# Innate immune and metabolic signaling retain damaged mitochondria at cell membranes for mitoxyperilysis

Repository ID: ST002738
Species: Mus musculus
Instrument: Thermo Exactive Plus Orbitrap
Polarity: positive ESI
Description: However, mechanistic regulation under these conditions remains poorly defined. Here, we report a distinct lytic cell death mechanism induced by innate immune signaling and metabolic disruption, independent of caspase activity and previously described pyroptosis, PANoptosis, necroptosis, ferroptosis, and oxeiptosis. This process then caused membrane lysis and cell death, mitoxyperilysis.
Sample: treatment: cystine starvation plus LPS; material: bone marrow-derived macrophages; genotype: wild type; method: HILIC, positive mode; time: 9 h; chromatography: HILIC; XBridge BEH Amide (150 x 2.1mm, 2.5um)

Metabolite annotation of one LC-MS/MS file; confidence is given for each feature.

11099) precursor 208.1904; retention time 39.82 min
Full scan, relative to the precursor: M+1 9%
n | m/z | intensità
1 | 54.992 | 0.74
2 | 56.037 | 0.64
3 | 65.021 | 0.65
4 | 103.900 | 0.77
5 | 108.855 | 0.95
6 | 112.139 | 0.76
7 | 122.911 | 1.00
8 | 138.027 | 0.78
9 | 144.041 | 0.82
No annotation.

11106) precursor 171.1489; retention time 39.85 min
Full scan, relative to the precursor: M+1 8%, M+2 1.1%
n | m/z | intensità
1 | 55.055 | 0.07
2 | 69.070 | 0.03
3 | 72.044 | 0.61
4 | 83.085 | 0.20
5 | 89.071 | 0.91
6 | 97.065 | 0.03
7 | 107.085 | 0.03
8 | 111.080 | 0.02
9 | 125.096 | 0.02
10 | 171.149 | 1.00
Ion C9H19N2O+, likely [M+H]+ of C9H18N2O; structure open.
Ranked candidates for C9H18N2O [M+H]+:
- 3-Cyclohexyl-1,1-dimethylurea, CN(C)C(=O)NC1CCCCC1: 0.28
- other: 0.72
Peak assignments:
- 171.149: precursor
- 89.071: C3H9N2O+ loss of C6H10
- 83.085: C6H11+ loss of C3H8N2O
- 72.044: C3H6NO+ loss of C6H13N
- 55.055: C4H7+

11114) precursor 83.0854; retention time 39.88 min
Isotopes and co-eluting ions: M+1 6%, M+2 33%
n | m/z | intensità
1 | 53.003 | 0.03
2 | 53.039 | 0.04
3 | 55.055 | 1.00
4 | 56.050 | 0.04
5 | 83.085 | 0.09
Ion formula C6H11+; adduct and structure open. Possibly formed in the source.
Peak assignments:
- 83.085: precursor
- 55.055: C4H7+ loss of C2H4

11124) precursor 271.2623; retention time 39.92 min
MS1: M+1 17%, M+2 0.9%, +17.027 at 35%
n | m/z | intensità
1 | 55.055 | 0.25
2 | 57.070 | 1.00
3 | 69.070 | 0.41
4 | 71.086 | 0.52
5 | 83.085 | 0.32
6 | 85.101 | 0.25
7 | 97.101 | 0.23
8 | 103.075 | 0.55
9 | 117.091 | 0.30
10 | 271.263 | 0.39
Ion formula C17H35O2+; adduct and structure open. Likely class: Fatty Acyls.
Peak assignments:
- 271.263: precursor
- 117.091: C6H13O2+
- 103.075: C5H11O2+
- 97.101: C7H13+
- 85.101: C6H13+
- 83.085: C6H11+
- 71.086: C5H11+
- 69.070: C5H9+
- 57.070: C4H9+
- 55.055: C4H7+

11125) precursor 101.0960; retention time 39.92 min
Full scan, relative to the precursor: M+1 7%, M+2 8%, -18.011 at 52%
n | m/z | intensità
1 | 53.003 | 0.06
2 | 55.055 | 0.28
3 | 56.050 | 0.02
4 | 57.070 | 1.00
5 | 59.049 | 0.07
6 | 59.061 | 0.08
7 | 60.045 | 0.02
Ion C6H13O+, likely [M+H]+ of C6H12O; structure open. Likely class: Organooxygen compounds.
Ranked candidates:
- n-Butyl vinyl ether, C=COCCCC as [M+H]+: 0.16
- 2-Butoxyethanol, CCCCOCCO as [M+H-H2O]+: 0.04
- 1-ethenoxy-2-methylpropane, C=COCC(C)C as [M+H]+: 0.04
- 3-methylpentanal, CCC(C)CC=O as [M+H]+: 0.03
- 3,3-Dimethylbutyraldehyde, CC(C)(C)CC=O as [M+H]+: 0.03
- other: 0.70
Peak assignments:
- 59.049: C3H7O+ loss of C3H6
- 57.070: C4H9+ loss of C2H4O
- 55.055: C4H7+ loss of C2H6O
